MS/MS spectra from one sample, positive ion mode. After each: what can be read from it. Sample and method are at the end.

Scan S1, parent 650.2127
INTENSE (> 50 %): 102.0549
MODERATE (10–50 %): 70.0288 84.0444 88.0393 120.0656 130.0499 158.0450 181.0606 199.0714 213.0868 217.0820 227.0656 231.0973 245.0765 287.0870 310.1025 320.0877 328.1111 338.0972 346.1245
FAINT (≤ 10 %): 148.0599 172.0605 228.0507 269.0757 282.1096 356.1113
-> C24H36N5O16+; most likely C24H35N5O16 as [M+H]+. No structure assigned. Observed at 1.8 min.
Possible structures for C24H35N5O16 [M+H]+ (probability): CC(=O)NC(CC(=O)O)C(=O)NC(CCC(=O)O)C(=O)NC(CC(=O)O)C(=O)NC(CCC(=O)O)C(=O)NC(C(=O)O)C(C)O (in silico): 19% | none of these: 81%
Fragment ions: 70.0288: C3H4NO+ | 84.0444: C4H6NO+ | 88.0393: C3H6NO2+ | 102.0549: C4H8NO2+ | 120.0656: C4H10NO3+ | 130.0499: C5H8NO3+ | 158.0450: C6H8NO4+ | 181.0606: C8H9N2O3+ | 199.0714: C8H11N2O4+ | 213.0868: C9H13N2O4+ | 217.0820: C8H13N2O5+ | 227.0656: C9H11N2O5+ | 231.0973: C9H15N2O5+ | 245.0765: C9H13N2O6+ | 287.0870: C11H15N2O7+ | 310.1025: C13H16N3O6+ | 320.0877: C14H14N3O6+ | 338.0972: C14H16N3O7+ | 346.1245: C13H20N3O8+

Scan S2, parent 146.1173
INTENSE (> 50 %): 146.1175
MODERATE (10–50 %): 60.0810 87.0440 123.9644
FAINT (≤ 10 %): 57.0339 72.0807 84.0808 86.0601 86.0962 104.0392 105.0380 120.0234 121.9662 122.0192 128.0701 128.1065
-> The ion is C7H16NO2+. Observed at 2.0 min.
Fragment ions: 57.0339: C3H5O+ (loss of C4H11NO) | 60.0810: C3H10N+ (loss of C4H6O2) | 72.0807: C4H10N+ (loss of C3H6O2) | 86.0601: C4H8NO+ (loss of C3H8O) | 86.0962: C5H12N+ (loss of C2H4O2) | 87.0440: C4H7O2+ (loss of C3H9N) | 146.1175: precursor

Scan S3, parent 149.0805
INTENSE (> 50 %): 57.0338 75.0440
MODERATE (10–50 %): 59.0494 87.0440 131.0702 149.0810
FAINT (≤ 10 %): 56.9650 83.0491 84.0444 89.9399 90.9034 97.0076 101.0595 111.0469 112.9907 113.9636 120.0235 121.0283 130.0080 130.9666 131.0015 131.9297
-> The ion is C6H13O4+. Observed at 2.0 min.
Fragment ions: 57.0338: C3H5O+ (loss of C3H8O3) | 59.0494: C3H7O+ (loss of C3H6O3) | 75.0440: C3H7O2+ (loss of C3H6O2) | 83.0491: C5H7O+ (loss of CH6O3) | 87.0440: C4H7O2+ (loss of C2H6O2) | 101.0595: C5H9O2+ (loss of CH4O2) | 131.0702: C6H11O3+ (loss of H2O) | 149.0810: precursor

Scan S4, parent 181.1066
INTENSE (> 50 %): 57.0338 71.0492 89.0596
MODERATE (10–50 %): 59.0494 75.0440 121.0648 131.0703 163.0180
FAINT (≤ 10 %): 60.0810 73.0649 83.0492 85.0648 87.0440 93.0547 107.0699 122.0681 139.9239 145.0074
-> C7H17O5+; most likely C7H16O5 as [M+H]+. No structure assigned. Class: Glycerolipids. Observed at 1.9 min.
Possible structures for C7H16O5 [M+H]+ (probability): 3-(2-hydroxy-3-methoxypropoxy)propane-1,2-diol, COCC(O)COCC(O)CO: 16% | 3-[(2S)-3-hydroxy-2-methoxypropoxy]propane-1,2-diol, COC(CO)COCC(O)CO: 12% | COCC(CO)OC(CO)CO (in silico): 5% | 2-(2-hydroxy-3-methoxypropoxy)propane-1,3-diol, COCC(O)COC(CO)CO: 4% | none of these: 63%
Fragment ions: 57.0338: C3H5O+ | 59.0494: C3H7O+ | 71.0492: C4H7O+ | 75.0440: C3H7O2+ | 83.0492: C5H7O+ (loss of C2H10O4) | 87.0440: C4H7O2+ (loss of C3H10O3) | 89.0596: C4H9O2+ (loss of C3H8O3) | 93.0547: C3H9O3+ (loss of C4H8O2) | 107.0699: C4H11O3+ (loss of C3H6O2) | 131.0703: C6H11O3+ (loss of CH6O2)

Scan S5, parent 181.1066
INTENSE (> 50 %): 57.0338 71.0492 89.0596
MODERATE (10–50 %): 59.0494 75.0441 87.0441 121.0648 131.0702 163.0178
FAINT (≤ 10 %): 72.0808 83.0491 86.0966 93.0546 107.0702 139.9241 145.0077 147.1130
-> The ion is C7H17O5+. Class: Glycerolipids. Observed at 1.8 min.
Fragment ions: 57.0338: C3H5O+ | 59.0494: C3H7O+ | 71.0492: C4H7O+ | 75.0441: C3H7O2+ | 83.0491: C5H7O+ (loss of C2H10O4) | 87.0441: C4H7O2+ (loss of C3H10O3) | 89.0596: C4H9O2+ (loss of C3H8O3) | 93.0546: C3H9O3+ (loss of C4H8O2) | 107.0702: C4H11O3+ (loss of C3H6O2) | 131.0702: C6H11O3+ (loss of CH6O2)

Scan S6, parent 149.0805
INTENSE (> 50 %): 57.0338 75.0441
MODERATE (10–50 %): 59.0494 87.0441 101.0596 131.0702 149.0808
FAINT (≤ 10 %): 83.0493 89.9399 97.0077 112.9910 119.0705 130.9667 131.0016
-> Level 3: related to the [M+H]+ ion of Ethylene glycol diglycidyl ether, C(COCC1CO1)OCC1CO1, with -C2H2 (-26.0157 Da). So [M+H]+ of C6H12O4. The scaffold is a hypothesis. Observed at 1.8 min.
Fragment ions: 57.0338: C3H5O+ (loss of C3H8O3) | 59.0494: C3H7O+ (loss of C3H6O3) | 75.0441: C3H7O2+ (loss of C3H6O2) | 83.0493: C5H7O+ (loss of CH6O3) | 87.0441: C4H7O2+ (loss of C2H6O2) | 101.0596: C5H9O2+ (loss of CH4O2) | 119.0705: C5H11O3+ (loss of CH2O) | 131.0702: C6H11O3+ (loss of H2O) | 149.0808: precursor

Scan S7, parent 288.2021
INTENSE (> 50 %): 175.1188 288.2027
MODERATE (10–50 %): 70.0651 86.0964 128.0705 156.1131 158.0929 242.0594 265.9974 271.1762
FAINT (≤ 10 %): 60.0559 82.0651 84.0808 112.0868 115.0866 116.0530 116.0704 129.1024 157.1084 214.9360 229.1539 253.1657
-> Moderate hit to isoleucylarginine, CCC(C)C(N)C(=O)NC(CCCN=C(N)N)C(=O)O; C12H25N5O3 as [M+H]+. The formula is firmer than the structure. (Organic acids and derivatives / Carboxylic acids and derivatives). Observed at 1.8 min.
Fragment ions: 70.0651: C4H8N+ | 84.0808: C5H10N+ | 86.0964: C5H12N+ | 112.0868: C5H10N3+ | 115.0866: C5H11N2O+ | 116.0704: C5H10NO2+ | 129.1024: C6H13N2O+ | 156.1131: C7H14N3O+ | 157.1084: C6H13N4O+ | 158.0929: C6H12N3O2+ | 175.1188: C6H15N4O2+ | 229.1539: C11H21N2O3+ (loss of CH5N3) | 253.1657: C12H21N4O2+ (loss of H2O + NH3) | 271.1762: C12H23N4O3+ (loss of NH3) | 288.2027: precursor

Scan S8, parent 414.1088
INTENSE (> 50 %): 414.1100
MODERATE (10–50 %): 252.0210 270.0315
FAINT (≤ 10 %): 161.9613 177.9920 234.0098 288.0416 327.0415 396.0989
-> Unassigned. Observed at 1.9 min.

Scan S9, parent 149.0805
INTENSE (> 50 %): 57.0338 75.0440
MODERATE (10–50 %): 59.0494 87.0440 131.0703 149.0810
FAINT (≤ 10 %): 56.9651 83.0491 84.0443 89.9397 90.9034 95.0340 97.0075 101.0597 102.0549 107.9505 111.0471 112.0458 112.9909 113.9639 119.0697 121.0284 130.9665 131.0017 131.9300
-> The ion is C6H13O4+. Observed at 1.9 min.
Fragment ions: 57.0338: C3H5O+ (loss of C3H8O3) | 59.0494: C3H7O+ (loss of C3H6O3) | 75.0440: C3H7O2+ (loss of C3H6O2) | 83.0491: C5H7O+ (loss of CH6O3) | 87.0440: C4H7O2+ (loss of C2H6O2) | 101.0597: C5H9O2+ (loss of CH4O2) | 131.0703: C6H11O3+ (loss of H2O) | 149.0810: precursor

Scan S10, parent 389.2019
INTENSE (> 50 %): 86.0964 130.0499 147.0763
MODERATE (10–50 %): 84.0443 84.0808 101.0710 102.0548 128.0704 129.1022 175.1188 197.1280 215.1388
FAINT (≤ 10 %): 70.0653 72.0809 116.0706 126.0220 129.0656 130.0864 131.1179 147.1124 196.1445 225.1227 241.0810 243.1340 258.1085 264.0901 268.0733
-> C16H29N4O7+; most likely C16H28N4O7 as [M+H]+. No structure assigned. Class: Polypeptides. Observed at 2.0 min.
Possible structures for C16H28N4O7 [M+H]+ (probability): Glu-Leu-Gln, CC(C)CC(NC(=O)C(N)CCC(=O)O)C(=O)NC(CCC(N)=O)C(=O)O: 15% | none of these: 85%
Fragment ions: 70.0653: C4H8N+ | 72.0809: C4H10N+ | 84.0443: C4H6NO+ | 84.0808: C5H10N+ | 86.0964: C5H12N+ | 101.0710: C4H9N2O+ | 102.0548: C4H8NO2+ | 116.0706: C5H10NO2+ | 128.0704: C6H10NO2+ | 129.0656: C5H9N2O2+ | 129.1022: C6H13N2O+ | 130.0499: C5H8NO3+ | 131.1179: C6H15N2O+ | 147.0763: C5H11N2O3+ | 147.1124: C6H15N2O2+ | 175.1188: C6H15N4O2+ | 197.1280: C10H17N2O2+ | 215.1388: C10H19N2O3+ | 225.1227: C11H17N2O3+ | 258.1085: C10H16N3O5+

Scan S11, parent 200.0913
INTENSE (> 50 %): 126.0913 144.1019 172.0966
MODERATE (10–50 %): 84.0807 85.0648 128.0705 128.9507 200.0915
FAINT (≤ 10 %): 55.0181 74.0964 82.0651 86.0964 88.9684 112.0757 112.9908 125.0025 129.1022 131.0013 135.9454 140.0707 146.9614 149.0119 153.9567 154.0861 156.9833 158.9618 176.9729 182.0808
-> Best ion formula, uncertain: C9H14NO4+. Observed at 2.0 min.
Possible structures for C9H13NO4 [M+H]+ (probability): 1-(2-oxopropanoyl)piperidine-2-carboxylic acid, CC(=O)C(=O)N1CCCCC1C(=O)O: 26% | none of these: 74%
Fragment ions: 55.0181: C3H3O+ | 82.0651: C5H8N+ | 84.0807: C5H10N+ | 85.0648: C5H9O+ | 86.0964: C5H12N+ | 112.0757: C6H10NO+ (loss of C3H4O3) | 126.0913: C7H12NO+ (loss of C2H2O3) | 128.0705: C6H10NO2+ (loss of C3H4O2) | 144.1019: C7H14NO2+ (loss of C2O2) | 154.0861: C8H12NO2+ (loss of CH2O2) | 172.0966: C8H14NO3+ (loss of CO) | 182.0808: C9H12NO3+ (loss of H2O) | 200.0915: precursor

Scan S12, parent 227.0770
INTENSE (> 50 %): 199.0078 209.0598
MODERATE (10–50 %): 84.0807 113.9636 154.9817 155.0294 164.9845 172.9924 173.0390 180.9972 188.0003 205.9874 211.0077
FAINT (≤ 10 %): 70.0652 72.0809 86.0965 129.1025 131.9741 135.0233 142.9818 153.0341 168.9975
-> Unassigned. Observed at 2.0 min.

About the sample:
Organism: Panthera tigris
Mass spectrometer: Q Exactive
Method: LC-MS/MS, Q Exactive, DDA
Extract: 50% methanol
Material: feces
Dataset: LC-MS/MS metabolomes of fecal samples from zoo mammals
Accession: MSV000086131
